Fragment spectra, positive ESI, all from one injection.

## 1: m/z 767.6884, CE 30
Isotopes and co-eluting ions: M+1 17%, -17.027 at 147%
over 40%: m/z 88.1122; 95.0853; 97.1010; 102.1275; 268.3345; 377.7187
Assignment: The ion is C46H91N2O6+. This ion alone may not settle the call. (p = 0.90). Retention time: 20.1 min.
Assigned peaks: m/z 88.1122 C5H14N+; m/z 95.0853 C7H11+; m/z 97.1010 C7H13+; m/z 102.1275 C6H16N+

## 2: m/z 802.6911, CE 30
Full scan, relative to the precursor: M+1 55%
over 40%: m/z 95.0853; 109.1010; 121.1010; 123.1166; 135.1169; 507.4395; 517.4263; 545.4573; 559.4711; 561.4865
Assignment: The ion is C50H92NO6+. (p = 0.99). Retention time: 20.1 min.
Assigned peaks: m/z 95.0853 C7H11+; m/z 109.1010 C8H13+; m/z 121.1010 C9H13+; m/z 123.1166 C9H15+; m/z 135.1169 C10H15+; m/z 507.4395 C32H59O4+; m/z 559.4711 C36H63O4+; m/z 561.4865 C36H65O4+

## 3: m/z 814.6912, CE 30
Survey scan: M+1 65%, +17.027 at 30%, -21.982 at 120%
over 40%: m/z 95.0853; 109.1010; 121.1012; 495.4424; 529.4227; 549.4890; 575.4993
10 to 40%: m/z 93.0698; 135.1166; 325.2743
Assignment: The ion is C51H92NO6+. Likely class: Glycerolipids. (p = 0.97). Retention time: 20.1 min.
Assigned peaks: m/z 93.0698 C7H9+; m/z 95.0853 C7H11+; m/z 109.1010 C8H13+; m/z 121.1012 C9H13+; m/z 135.1166 C10H15+; m/z 495.4424 C34H57NO+•; m/z 529.4227 C34H57O4+; m/z 549.4890 C38H63NO+•

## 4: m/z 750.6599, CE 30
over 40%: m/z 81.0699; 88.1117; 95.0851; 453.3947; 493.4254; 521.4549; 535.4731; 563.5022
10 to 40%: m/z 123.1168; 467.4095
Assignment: The ion is C46H88NO6+. (p = 0.97). Retention time: 20.1 min.
Assigned peaks: m/z 81.0699 C6H9+; m/z 95.0851 C7H11+; m/z 123.1168 C9H15+; m/z 467.4095 C29H55O4+; m/z 493.4254 C31H57O4+; m/z 521.4549 C33H61O4+; m/z 563.5022 C36H67O4+ loss of C10H21NO2

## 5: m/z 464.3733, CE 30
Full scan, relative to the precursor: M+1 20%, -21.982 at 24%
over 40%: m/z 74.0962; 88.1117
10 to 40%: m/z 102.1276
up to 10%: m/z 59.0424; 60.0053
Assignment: The ion is C28H50NO4+. (p = 0.98). Retention time: 20.1 min.
Assigned peaks: m/z 74.0962 C4H12N+; m/z 88.1117 C5H14N+; m/z 102.1276 C6H16N+

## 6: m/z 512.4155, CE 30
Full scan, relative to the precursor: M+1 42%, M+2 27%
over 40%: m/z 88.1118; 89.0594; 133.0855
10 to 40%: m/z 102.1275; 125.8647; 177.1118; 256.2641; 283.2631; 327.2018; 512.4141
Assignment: The ion is C26H58NO8+. (p = 0.99). Retention time: 20.1 min.
Assigned peaks: m/z 89.0594 C4H9O2+; m/z 133.0855 C6H13O3+; m/z 177.1118 C8H17O4+; m/z 512.4141 precursor

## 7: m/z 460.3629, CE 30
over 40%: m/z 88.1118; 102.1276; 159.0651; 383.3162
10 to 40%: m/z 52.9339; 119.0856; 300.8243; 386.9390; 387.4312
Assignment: The ion is C25H50NO6+. (p = 0.96). Retention time: 20.1 min.
Assigned peaks: m/z 119.0856 C9H11+; m/z 159.0651 C7H11O4+

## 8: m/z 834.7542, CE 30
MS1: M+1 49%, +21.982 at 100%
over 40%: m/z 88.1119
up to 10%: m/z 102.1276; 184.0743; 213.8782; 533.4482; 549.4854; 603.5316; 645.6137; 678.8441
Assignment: The ion is C52H100NO6+. (p = 0.99). Retention time: 20.1 min.
Assigned peaks: m/z 549.4854 C35H65O4+

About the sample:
Mass spectrometer: Thermo Orbitrap ID-X Tribrid
Study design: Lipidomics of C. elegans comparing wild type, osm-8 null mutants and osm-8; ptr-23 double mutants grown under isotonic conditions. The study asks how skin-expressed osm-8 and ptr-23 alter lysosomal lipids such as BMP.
Method: positive mode lipidomics, C18
Run type: pooled QC
Sample: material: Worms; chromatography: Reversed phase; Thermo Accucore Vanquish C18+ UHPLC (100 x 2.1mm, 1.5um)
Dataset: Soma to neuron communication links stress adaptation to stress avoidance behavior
